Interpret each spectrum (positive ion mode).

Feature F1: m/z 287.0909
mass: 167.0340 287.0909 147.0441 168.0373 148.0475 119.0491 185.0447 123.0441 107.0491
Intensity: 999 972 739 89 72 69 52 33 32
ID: Neutral formula C16H14O5 ([M+H]+); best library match Sakuranetin, SMILES COc1cc(O)c2c(c1)OC(c1ccc(O)cc1)CC2=O. RT = 253 s.
Peak assignments: 287.0909: precursor; 167.0340: C8H7O4+; 123.0441: C7H7O2+; 119.0491: C8H7O+

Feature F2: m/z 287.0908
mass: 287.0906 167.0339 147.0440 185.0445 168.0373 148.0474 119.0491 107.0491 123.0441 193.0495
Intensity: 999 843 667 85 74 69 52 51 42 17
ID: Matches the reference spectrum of Sakuranetin. Formula C16H14O5, ion [M+H]+, structure c1cc(C2CC(=O)c3c(O)cc(OC)cc3O2)ccc1O. No standard was run, so an isomer is possible. RT = 231 s.
Peak assignments: 287.0906: precursor; 167.0339: C8H7O4+; 123.0441: C7H7O2+; 119.0491: C8H7O+; 107.0491: C7H7O+

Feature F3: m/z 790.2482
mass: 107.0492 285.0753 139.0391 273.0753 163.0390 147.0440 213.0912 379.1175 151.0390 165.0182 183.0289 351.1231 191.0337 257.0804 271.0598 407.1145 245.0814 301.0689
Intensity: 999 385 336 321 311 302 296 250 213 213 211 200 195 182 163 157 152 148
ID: Not annotated. RT = 250 s

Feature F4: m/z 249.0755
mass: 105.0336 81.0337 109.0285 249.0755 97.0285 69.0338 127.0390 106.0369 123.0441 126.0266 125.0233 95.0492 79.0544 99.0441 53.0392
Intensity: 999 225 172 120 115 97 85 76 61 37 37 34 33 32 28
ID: The ion is C13H13O5+. RT = 245 s.
Peak assignments: 249.0755: precursor; 127.0390: C6H7O3+; 123.0441: C7H7O2+; 109.0285: C6H5O2+; 105.0336: C7H5O+; 97.0285: C5H5O2+; 81.0337: C5H5O+; 69.0338: C4H5O+
Candidates, with the chance of each: vacciniin, O=C(OCC1OC(O)C(O)C(O)C1O)c1ccccc1 as [M+H-2H2O]+, p=0.09; O=C(OC1COC2C(O)C(O)OC12)c1ccccc1 as [M+H-H2O]+, p=0.08; O=C(OC1C(O)C2COC(O2)C1O)c1ccccc1 as [M+H-H2O]+, p=0.07; O=C(OC1COC2C(=O)COC12)c1ccccc1 as [M+H]+, p=0.05; not listed, p=0.71

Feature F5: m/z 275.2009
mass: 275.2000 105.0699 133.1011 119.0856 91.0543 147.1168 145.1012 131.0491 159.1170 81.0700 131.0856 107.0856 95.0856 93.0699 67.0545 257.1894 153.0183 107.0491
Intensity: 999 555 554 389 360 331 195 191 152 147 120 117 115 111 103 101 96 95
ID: The ion is C18H27O2+. Class: Fatty Acyls. RT = 247 s.
Peak assignments: 275.2000: precursor; 257.1894: C18H25O+ (H2O lost); 159.1170: C12H15+; 147.1168: C11H15+; 145.1012: C11H13+; 133.1011: C10H13+; 131.0856: C10H11+; 131.0491: C9H7O+; 119.0856: C9H11+; 107.0856: C8H11+; 107.0491: C7H7O+; 105.0699: C8H9+; 95.0856: C7H11+; 93.0699: C7H9+; 91.0543: C7H7+; 81.0700: C6H9+; 67.0545: C5H7+

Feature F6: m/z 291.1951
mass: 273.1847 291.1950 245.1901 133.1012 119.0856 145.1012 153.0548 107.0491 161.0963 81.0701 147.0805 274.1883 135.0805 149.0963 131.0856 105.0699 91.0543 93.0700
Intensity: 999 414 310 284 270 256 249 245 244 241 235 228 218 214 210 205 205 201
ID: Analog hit: FA 18:2;O3 | [M+H-2H2O]+ | delta -2.0157 | -H2. That gives C18H27O3+. Treat the relationship as a lead only. RT = 244 s.
Peak assignments: 291.1950: precursor; 273.1847: C18H25O2+ (H2O lost); 245.1901: C17H25O+ (CH2O2 lost); 161.0963: C11H13O+; 149.0963: C10H13O+; 147.0805: C10H11O+; 145.1012: C11H13+; 135.0805: C9H11O+; 133.1012: C10H13+; 131.0856: C10H11+; 119.0856: C9H11+; 107.0491: C7H7O+; 105.0699: C8H9+; 93.0700: C7H9+; 91.0543: C7H7+; 81.0701: C6H9+

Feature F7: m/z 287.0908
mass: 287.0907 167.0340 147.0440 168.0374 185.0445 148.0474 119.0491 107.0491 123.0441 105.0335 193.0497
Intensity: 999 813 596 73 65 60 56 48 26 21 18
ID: [M+H]+, C16H14O5, COc1cc(O)c2c(c1)OC(c1ccc(O)cc1)CC2=O, Sakuranetin [level 2]. RT = 242 s.
Peak assignments: 287.0907: precursor; 167.0340: C8H7O4+; 123.0441: C7H7O2+; 119.0491: C8H7O+; 107.0491: C7H7O+

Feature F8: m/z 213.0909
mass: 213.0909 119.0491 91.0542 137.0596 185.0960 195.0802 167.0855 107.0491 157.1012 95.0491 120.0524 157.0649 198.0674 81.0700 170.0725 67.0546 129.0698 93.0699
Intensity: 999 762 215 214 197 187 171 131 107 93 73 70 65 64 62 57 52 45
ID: The ion is C14H13O2+. RT = 241 s.
Peak assignments: 213.0909: precursor; 195.0802: C14H11O+ (H2O lost); 185.0960: C13H13O+ (CO lost); 167.0855: C13H11+ (CH2O2 lost); 157.1012: C12H13+ (C2O2 lost); 157.0649: C11H9O+ (C3H4O lost); 137.0596: C8H9O2+ (C6H4 lost); 129.0698: C10H9+ (C4H4O2 lost); 119.0491: C8H7O+ (C6H6O lost); 107.0491: C7H7O+; 95.0491: C6H7O+; 93.0699: C7H9+; 91.0542: C7H7+; 81.0700: C6H9+; 67.0546: C5H7+

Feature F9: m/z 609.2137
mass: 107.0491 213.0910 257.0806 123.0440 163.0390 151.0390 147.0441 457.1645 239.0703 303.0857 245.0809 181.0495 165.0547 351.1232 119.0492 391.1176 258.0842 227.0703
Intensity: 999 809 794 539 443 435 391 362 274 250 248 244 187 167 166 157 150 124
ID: Likely formula C36H32O9 ([M+H]+, ion C36H33O9+). RT = 253 s.
Peak assignments: 457.1645: C28H25O6+; 391.1176: C23H19O6+; 351.1232: C21H19O5+; 303.0857: C16H15O6+; 257.0806: C15H13O4+; 245.0809: C14H13O4+; 239.0703: C15H11O3+; 227.0703: C14H11O3+; 213.0910: C14H13O2+; 181.0495: C9H9O4+; 165.0547: C9H9O3+; 163.0390: C9H7O3+; 151.0390: C8H7O3+; 123.0440: C7H7O2+; 119.0492: C8H7O+; 107.0491: C7H7O+

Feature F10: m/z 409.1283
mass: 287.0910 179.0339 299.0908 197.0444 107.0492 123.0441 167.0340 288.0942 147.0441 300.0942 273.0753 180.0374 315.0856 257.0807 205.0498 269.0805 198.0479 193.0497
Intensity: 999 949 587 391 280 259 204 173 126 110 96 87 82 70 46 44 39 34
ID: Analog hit: 1-[3-[(2,3-dihydroxyphenyl)methyl]-2,4-dihydroxy-6-methoxyphenyl]-3-phenylprop-2-en-1-one | COc1cc(O)c(Cc2cccc(O)c2O)c(O)c1C(=O)C=Cc1ccccc1 | [M+H]+ | delta +15.9949 | +O. Formula C23H20O7, [M+H]+. Most simply an extra oxygen (hydroxylated or oxidized form), position undetermined. Treat the relationship as a lead only. RT = 245 s.
Peak assignments: 299.0908: C17H15O5+; 287.0910: C16H15O5+; 257.0807: C15H13O4+; 197.0444: C9H9O5+; 179.0339: C9H7O4+; 167.0340: C8H7O4+; 123.0441: C7H7O2+; 107.0492: C7H7O+

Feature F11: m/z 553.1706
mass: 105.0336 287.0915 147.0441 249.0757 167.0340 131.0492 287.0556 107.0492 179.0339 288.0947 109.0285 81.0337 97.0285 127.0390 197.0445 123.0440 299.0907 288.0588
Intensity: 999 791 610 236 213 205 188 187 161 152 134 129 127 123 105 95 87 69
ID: Likely formula C29H28O11 ([M+H]+, ion C29H29O11+). RT = 249 s.
Peak assignments: 299.0907: C17H15O5+; 287.0915: C16H15O5+; 287.0556: C15H11O6+; 249.0757: C13H13O5+; 197.0445: C9H9O5+; 179.0339: C9H7O4+; 167.0340: C8H7O4+; 131.0492: C9H7O+; 127.0390: C6H7O3+; 123.0440: C7H7O2+; 109.0285: C6H5O2+; 107.0492: C7H7O+; 105.0336: C7H5O+; 97.0285: C5H5O2+; 81.0337: C5H5O+

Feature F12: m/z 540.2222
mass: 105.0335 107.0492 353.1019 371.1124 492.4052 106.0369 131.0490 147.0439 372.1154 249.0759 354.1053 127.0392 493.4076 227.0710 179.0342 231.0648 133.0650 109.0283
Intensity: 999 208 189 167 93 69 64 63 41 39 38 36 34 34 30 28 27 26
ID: Not annotated. RT = 263 s

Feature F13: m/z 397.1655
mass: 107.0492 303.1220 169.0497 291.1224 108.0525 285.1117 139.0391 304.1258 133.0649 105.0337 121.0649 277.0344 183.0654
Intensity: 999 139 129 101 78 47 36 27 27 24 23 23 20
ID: Unassigned. RT = 248 s

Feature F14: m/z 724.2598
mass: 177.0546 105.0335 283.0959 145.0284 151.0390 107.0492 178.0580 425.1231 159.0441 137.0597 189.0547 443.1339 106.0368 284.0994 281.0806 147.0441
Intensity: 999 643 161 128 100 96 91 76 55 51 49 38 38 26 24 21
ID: Unknown. RT = 252 s

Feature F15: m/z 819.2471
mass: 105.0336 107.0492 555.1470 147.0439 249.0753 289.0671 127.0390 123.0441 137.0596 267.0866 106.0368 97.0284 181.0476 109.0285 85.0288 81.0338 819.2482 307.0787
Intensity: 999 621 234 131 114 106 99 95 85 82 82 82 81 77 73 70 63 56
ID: Not annotated. RT = 230 s

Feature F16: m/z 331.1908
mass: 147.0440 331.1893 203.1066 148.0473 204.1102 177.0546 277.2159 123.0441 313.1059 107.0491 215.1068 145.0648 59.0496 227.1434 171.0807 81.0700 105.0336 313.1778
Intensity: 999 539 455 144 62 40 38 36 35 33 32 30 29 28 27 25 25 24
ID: Likely formula C20H26O4 ([M+H]+, ion C20H27O4+). RT = 239 s.
Peak assignments: 331.1893: precursor; 203.1066: C13H15O2+; 177.0546: C10H9O3+
Candidates for C20H26O4 [M+H]+, with the chance of each: 15-Hydroxy-7-oxodehydroabietic acid, CC(C)(O)c1ccc2c(c1)C(=O)CC1C(C)(C(=O)O)CCCC21C, p=0.22; CC(C)(C=O)CCC(=O)c1ccc(C(=O)CCC(C)(C)C=O)cc1, p=0.09; not listed, p=0.69

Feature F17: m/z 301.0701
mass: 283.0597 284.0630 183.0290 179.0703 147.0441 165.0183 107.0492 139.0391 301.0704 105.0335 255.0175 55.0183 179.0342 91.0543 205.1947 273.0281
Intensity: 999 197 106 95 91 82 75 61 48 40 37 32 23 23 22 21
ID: The ion is C16H13O6+. RT = 256 s.
Peak assignments: 301.0704: precursor; 283.0597: C16H11O5+ (H2O lost); 183.0290: C8H7O5+; 165.0183: C8H5O4+; 139.0391: C7H7O3+; 107.0492: C7H7O+

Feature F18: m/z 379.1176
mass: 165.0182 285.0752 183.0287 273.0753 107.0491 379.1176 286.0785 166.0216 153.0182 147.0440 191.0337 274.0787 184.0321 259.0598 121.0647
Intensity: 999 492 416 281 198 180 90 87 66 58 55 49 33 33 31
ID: Likely formula C22H18O6 ([M+H]+, ion C22H19O6+). RT = 248 s.
Peak assignments: 379.1176: precursor; 285.0752: C16H13O5+ (C6H6O lost); 273.0753: C15H13O5+; 191.0337: C10H7O4+; 183.0287: C8H7O5+; 165.0182: C8H5O4+; 153.0182: C7H5O4+; 107.0491: C7H7O+
Candidates for C22H18O6 [M+H]+, with the chance of each: Phelligrin A, O=C1CC(c2ccc(O)cc2)Oc2cc(O)c(Cc3ccccc3O)c(O)c21, p=0.10; O=C1CC(c2ccc(O)cc2)Oc2c(Cc3ccccc3O)c(O)cc(O)c21 (in silico), p=0.04; not listed, p=0.86

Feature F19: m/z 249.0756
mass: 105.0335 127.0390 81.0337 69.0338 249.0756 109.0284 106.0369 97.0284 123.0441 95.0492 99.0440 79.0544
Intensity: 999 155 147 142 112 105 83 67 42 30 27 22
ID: The ion is C13H13O5+. May be an in-source fragment. RT = 230 s.
Peak assignments: 249.0756: precursor; 127.0390: C6H7O3+; 123.0441: C7H7O2+; 109.0284: C6H5O2+; 105.0335: C7H5O+; 97.0284: C5H5O2+; 81.0337: C5H5O+; 69.0338: C4H5O+

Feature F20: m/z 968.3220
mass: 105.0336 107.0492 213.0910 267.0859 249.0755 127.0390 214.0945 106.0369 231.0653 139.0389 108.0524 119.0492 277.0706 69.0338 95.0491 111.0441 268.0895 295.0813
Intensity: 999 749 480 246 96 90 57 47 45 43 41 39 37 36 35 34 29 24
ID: No confident match or formula. RT = 251 s

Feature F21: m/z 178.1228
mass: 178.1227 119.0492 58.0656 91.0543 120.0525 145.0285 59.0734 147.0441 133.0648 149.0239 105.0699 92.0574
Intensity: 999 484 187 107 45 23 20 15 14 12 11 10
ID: The ion is C11H16NO+. RT = 258 s.
Peak assignments: 178.1227: precursor; 119.0492: C8H7O+ (C3H9N lost); 91.0543: C7H7+ (C4H9NO lost); 58.0656: C3H8N+
Candidates for C11H16NO [M]+, with the chance of each: (3-formylphenyl)methyl-trimethylazanium, C[N+](C)(C)Cc1cccc(C=O)c1, p=0.34; (2-formylphenyl)methyl-trimethylazanium, C[N+](C)(C)Cc1ccccc1C=O, p=0.27; trimethyl(phenacyl)azanium, C[N+](C)(C)CC(=O)c1ccccc1, p=0.16; (4-formylphenyl)methyl-trimethylazanium, C[N+](C)(C)Cc1ccc(C=O)cc1, p=0.04; not listed, p=0.19

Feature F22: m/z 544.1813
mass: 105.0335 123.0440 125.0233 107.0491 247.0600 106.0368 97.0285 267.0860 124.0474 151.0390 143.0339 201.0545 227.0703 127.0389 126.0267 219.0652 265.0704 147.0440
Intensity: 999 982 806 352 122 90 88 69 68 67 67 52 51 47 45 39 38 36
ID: Likely formula C27H26O11 ([M+NH4]+, ion C27H30NO11+). RT = 235 s.
Peak assignments: 267.0860: C13H15O6+; 247.0600: C13H11O5+; 227.0703: C14H11O3+; 201.0545: C12H9O3+; 151.0390: C8H7O3+; 143.0339: C6H7O4+; 127.0389: C6H7O3+; 125.0233: C6H5O3+; 123.0440: C7H7O2+; 107.0491: C7H7O+; 105.0335: C7H5O+; 97.0285: C5H5O2+

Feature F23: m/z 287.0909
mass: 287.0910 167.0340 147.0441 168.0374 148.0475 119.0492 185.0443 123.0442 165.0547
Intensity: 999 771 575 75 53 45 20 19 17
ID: [M+H]+ of Sakuranetin (C16H14O5); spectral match. COc1cc(O)c2c(c1)OC(c1ccc(O)cc1)CC2=O No standard was run, so an isomer is possible. RT = 264 s.
Peak assignments: 287.0910: precursor; 167.0340: C8H7O4+; 165.0547: C9H9O3+; 123.0442: C7H7O2+; 119.0492: C8H7O+

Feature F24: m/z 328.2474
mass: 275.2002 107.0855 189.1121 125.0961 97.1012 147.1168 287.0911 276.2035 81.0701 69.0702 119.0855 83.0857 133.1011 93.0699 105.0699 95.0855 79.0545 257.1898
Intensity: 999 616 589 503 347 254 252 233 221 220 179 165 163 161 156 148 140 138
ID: Likely formula C18H30O4 ([M+NH4]+, ion C18H34NO4+). RT = 264 s.
Peak assignments: 275.2002: C18H27O2+ (2 H2O + NH3 lost); 257.1898: C18H25O+ (H9NO3 lost); 189.1121: C9H17O4+; 147.1168: C11H15+; 133.1011: C10H13+; 125.0961: C8H13O+; 119.0855: C9H11+; 107.0855: C8H11+; 105.0699: C8H9+; 97.1012: C7H13+; 95.0855: C7H11+; 93.0699: C7H9+; 83.0857: C6H11+; 81.0701: C6H9+; 79.0545: C6H7+; 69.0702: C5H9+

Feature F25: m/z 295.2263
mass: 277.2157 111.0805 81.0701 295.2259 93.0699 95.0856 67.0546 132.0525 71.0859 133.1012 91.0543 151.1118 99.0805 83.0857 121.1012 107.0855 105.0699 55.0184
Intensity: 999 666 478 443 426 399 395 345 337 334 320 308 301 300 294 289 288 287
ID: The ion is C18H31O3+. RT = 241 s.
Peak assignments: 295.2259: precursor; 277.2157: C18H29O2+ (H2O lost); 151.1118: C10H15O+; 133.1012: C10H13+; 121.1012: C9H13+; 111.0805: C7H11O+; 107.0855: C8H11+; 105.0699: C8H9+; 99.0805: C6H11O+; 95.0856: C7H11+; 93.0699: C7H9+; 91.0543: C7H7+; 83.0857: C6H11+; 81.0701: C6H9+; 71.0859: C5H11+; 67.0546: C5H7+; 55.0184: C3H3O+

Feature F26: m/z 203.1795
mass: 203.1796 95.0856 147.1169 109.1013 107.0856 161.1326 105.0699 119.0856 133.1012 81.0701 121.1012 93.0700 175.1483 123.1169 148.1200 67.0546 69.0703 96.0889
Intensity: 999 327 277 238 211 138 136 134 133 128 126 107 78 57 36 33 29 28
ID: The ion is C15H23+. RT = 248 s.
Peak assignments: 203.1796: precursor; 175.1483: C13H19+ (C2H4 lost); 161.1326: C12H17+ (C3H6 lost); 147.1169: C11H15+ (C4H8 lost); 133.1012: C10H13+ (C5H10 lost); 123.1169: C9H15+ (C6H8 lost); 121.1012: C9H13+ (C6H10 lost); 119.0856: C9H11+ (C6H12 lost); 109.1013: C8H13+ (C7H10 lost); 107.0856: C8H11+ (C7H12 lost); 105.0699: C8H9+ (C7H14 lost); 95.0856: C7H11+; 93.0700: C7H9+; 81.0701: C6H9+; 69.0703: C5H9+; 67.0546: C5H7+

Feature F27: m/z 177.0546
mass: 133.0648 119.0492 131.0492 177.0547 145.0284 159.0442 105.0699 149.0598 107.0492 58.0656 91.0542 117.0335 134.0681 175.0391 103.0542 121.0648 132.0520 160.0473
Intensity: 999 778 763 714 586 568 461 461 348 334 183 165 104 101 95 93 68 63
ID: The ion is C10H9O3+. RT = 243 s.
Peak assignments: 177.0547: precursor; 159.0442: C10H7O2+ (H2O lost); 149.0598: C9H9O2+ (CO lost); 145.0284: C9H5O2+ (CH4O lost); 133.0648: C9H9O+ (CO2 lost); 131.0492: C9H7O+ (CH2O2 lost); 121.0648: C8H9O+ (C2O2 lost); 119.0492: C8H7O+ (C2H2O2 lost); 117.0335: C8H5O+ (C2H4O2 lost); 107.0492: C7H7O+ (C3H2O2 lost); 105.0699: C8H9+ (C2O3 lost); 103.0542: C8H7+ (C2H2O3 lost); 91.0542: C7H7+ (C3H2O3 lost)

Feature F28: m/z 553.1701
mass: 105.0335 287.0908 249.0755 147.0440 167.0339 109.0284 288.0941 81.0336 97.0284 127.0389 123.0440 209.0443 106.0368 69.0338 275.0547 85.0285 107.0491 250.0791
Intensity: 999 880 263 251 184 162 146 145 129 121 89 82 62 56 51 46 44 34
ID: The ion is C29H29O11+. Class: Flavonoids. RT = 238 s.
Peak assignments: 287.0908: C16H15O5+; 275.0547: C14H11O6+; 249.0755: C13H13O5+; 209.0443: C10H9O5+; 167.0339: C8H7O4+; 127.0389: C6H7O3+; 123.0440: C7H7O2+; 109.0284: C6H5O2+; 107.0491: C7H7O+; 105.0335: C7H5O+; 97.0284: C5H5O2+; 85.0285: C4H5O2+; 81.0336: C5H5O+; 69.0338: C4H5O+

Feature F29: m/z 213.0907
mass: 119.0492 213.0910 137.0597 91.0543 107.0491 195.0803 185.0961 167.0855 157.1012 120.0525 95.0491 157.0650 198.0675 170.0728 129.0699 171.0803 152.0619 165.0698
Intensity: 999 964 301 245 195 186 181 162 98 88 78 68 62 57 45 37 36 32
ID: The ion is C14H13O2+. RT = 252 s.
Peak assignments: 213.0910: precursor; 195.0803: C14H11O+ (H2O lost); 185.0961: C13H13O+ (CO lost); 167.0855: C13H11+ (CH2O2 lost); 157.1012: C12H13+ (C2O2 lost); 157.0650: C11H9O+ (C3H4O lost); 137.0597: C8H9O2+ (C6H4 lost); 129.0699: C10H9+ (C4H4O2 lost); 119.0492: C8H7O+ (C6H6O lost); 107.0491: C7H7O+; 95.0491: C6H7O+; 91.0543: C7H7+

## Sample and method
Sample origin: Mus musculus
Mass spectrometer: Q Exactive
Study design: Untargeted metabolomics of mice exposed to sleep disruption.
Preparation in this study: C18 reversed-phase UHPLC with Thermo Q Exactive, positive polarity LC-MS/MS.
Treatment: sleep disruption (group not specified)
Method: C18 reversed-phase UHPLC, positive mode, Q Exactive
Strain: C57BL/6N
Study: ONR MouseStudy
Tags: Sleep disruption
